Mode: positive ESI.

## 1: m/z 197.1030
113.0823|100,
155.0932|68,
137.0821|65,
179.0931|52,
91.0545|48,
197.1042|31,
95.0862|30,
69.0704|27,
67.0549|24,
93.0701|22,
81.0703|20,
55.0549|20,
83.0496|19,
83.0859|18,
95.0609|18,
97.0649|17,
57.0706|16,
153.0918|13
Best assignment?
Likely formula C8H12N4O2 ([M+H]+, ion C8H13N4O2+). Retention 233 s.
Peak formulas, by exact mass: 55.0549: C4H7+; 57.0706: C4H9+; 67.0549: C5H7+; 69.0704: C5H9+; 81.0703: C6H9+; 83.0496: C5H7O+; 83.0859: C6H11+; 95.0609: C5H7N2+; 97.0649: C6H9O+; 113.0823: C4H9N4+; 137.0821: C6H9N4+; 155.0932: C6H11N4O+; 179.0931: C8H11N4O+; 197.1042: precursor
Ranked candidates for C8H12N4O2 [M+H]+: N-acetyl-N-(5-amino-3-methylimidazol-4-yl)acetamide, CC(=O)N(C(C)=O)c1c(N)ncn1C: 7%; CC(=O)Nc1c(N)n2n(c1=O)CCC2 (in silico): 4%; none of these: 89%

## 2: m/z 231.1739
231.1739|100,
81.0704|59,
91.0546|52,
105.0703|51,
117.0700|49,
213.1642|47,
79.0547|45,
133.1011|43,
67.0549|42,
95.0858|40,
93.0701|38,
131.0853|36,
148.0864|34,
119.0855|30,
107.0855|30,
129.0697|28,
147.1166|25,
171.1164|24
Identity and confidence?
Ion formula C16H23O+; adduct and structure open. Retention 254 s.
Peak formulas, by exact mass: 67.0549: C5H7+; 79.0547: C6H7+; 81.0704: C6H9+; 91.0546: C7H7+; 93.0701: C7H9+; 95.0858: C7H11+; 105.0703: C8H9+; 107.0855: C8H11+; 117.0700: C9H9+; 119.0855: C9H11+; 129.0697: C10H9+; 131.0853: C10H11+; 133.1011: C10H13+; 147.1166: C11H15+; 171.1164: C13H15+; 213.1642: C16H21+; 231.1739: precursor

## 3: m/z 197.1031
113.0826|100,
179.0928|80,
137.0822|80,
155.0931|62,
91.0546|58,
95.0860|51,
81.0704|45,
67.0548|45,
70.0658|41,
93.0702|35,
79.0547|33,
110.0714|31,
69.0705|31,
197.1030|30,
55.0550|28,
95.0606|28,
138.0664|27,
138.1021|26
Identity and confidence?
Likely formula C8H12N4O2 ([M+H]+, ion C8H13N4O2+). Retention 255 s.
Peak formulas, by exact mass: 55.0550: C4H7+; 67.0548: C5H7+; 69.0705: C5H9+; 70.0658: C4H8N+; 79.0547: C6H7+; 81.0704: C6H9+; 95.0606: C5H7N2+; 110.0714: C5H8N3+; 113.0826: C4H9N4+; 137.0822: C6H9N4+; 138.0664: C6H8N3O+; 138.1021: C7H12N3+; 155.0931: C6H11N4O+; 179.0928: C8H11N4O+; 197.1030: precursor

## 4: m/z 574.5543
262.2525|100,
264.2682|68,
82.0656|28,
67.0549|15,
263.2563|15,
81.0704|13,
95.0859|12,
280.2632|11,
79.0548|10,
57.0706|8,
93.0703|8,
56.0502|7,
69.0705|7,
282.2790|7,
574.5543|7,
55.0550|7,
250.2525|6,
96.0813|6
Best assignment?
Lipid: Cer 38:2;O2 (C38H73NO3, [M+H-H2O]+). Retention 264 s.
Peak formulas, by exact mass: 55.0550: C4H7+; 56.0502: C3H6N+; 57.0706: C4H9+; 67.0549: C5H7+; 69.0705: C5H9+; 79.0548: C6H7+; 81.0704: C6H9+; 82.0656: C5H8N+; 93.0703: C7H9+; 95.0859: C7H11+; 96.0813: C6H10N+; 250.2525: C17H32N+; 262.2525: C18H32N+; 264.2682: C18H34N+; 280.2632: C18H34NO+; 282.2790: C18H36NO+; 574.5543: precursor

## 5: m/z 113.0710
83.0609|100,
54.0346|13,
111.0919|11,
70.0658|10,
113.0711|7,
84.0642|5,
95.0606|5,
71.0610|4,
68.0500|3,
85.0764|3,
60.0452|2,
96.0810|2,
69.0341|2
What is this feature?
Ion formula C5H9N2O+; adduct and structure open. Retention 278 s.
Peak formulas, by exact mass: 54.0346: C3H4N+; 70.0658: C4H8N+; 71.0610: C3H7N2+; 83.0609: C4H7N2+; 95.0606: C5H7N2+; 113.0711: precursor
Ranked candidates for C5H8N2O [M+H]+: 2H-pyrimidin-1-ylmethanol, OCN1C=CC=NC1: 24%; N#CCCN1COC1 (in silico): 3%; none of these: 73%

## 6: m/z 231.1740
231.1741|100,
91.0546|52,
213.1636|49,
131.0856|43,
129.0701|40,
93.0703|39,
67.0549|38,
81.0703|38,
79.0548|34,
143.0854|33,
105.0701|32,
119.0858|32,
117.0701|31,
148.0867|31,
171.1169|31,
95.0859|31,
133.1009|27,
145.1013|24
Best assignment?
Ion formula C16H23O+; adduct and structure open. Retention 287 s.
Peak formulas, by exact mass: 67.0549: C5H7+; 79.0548: C6H7+; 81.0703: C6H9+; 91.0546: C7H7+; 93.0703: C7H9+; 95.0859: C7H11+; 105.0701: C8H9+; 117.0701: C9H9+; 119.0858: C9H11+; 129.0701: C10H9+; 131.0856: C10H11+; 133.1009: C10H13+; 143.0854: C11H11+; 145.1013: C11H13+; 171.1169: C13H15+; 213.1636: C16H21+; 231.1741: precursor

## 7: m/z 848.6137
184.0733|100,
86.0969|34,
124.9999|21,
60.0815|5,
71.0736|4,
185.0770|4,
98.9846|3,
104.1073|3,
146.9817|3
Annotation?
Likely formula C49H86NO8P ([M+H]+, ion C49H87NO8P+). Likely class: Glycerophospholipids. Retention 338 s.
Peak formulas, by exact mass: 60.0815: C3H10N+; 86.0969: C5H12N+; 124.9999: C2H6O4P+; 184.0733: C5H15NO4P+

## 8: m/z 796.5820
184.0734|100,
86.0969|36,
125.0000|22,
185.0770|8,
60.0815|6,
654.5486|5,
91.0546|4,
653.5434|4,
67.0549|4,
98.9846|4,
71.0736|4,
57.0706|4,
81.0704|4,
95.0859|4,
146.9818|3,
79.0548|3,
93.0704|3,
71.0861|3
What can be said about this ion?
Ion formula probably C45H83NO8P+. Retention 338 s.
Peak formulas, by exact mass: 60.0815: C3H10N+; 67.0549: C5H7+; 86.0969: C5H12N+; 91.0546: C7H7+; 98.9846: H4O4P+; 125.0000: C2H6O4P+; 184.0734: C5H15NO4P+; 654.5486: C42H72NO4+

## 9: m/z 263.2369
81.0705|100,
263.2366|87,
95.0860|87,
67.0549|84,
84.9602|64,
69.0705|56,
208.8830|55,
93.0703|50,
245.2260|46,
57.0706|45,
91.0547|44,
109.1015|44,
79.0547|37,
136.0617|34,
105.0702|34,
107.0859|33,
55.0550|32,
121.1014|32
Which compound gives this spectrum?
Ion formula C18H31O+; adduct and structure open. Likely class: Fatty Acyls. Retention 438 s.
Peak formulas, by exact mass: 55.0550: C4H7+; 57.0706: C4H9+; 67.0549: C5H7+; 69.0705: C5H9+; 79.0547: C6H7+; 81.0705: C6H9+; 91.0547: C7H7+; 93.0703: C7H9+; 95.0860: C7H11+; 105.0702: C8H9+; 107.0859: C8H11+; 109.1015: C8H13+; 121.1014: C9H13+; 245.2260: C18H29+; 263.2366: precursor

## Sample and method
Species: Mus musculus
MS platform: Q Exactive
Preparation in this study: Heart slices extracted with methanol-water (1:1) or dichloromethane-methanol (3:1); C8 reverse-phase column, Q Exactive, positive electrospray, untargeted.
Material: heart slices
Method: C8 column, positive mode, Q Exactive
Dataset: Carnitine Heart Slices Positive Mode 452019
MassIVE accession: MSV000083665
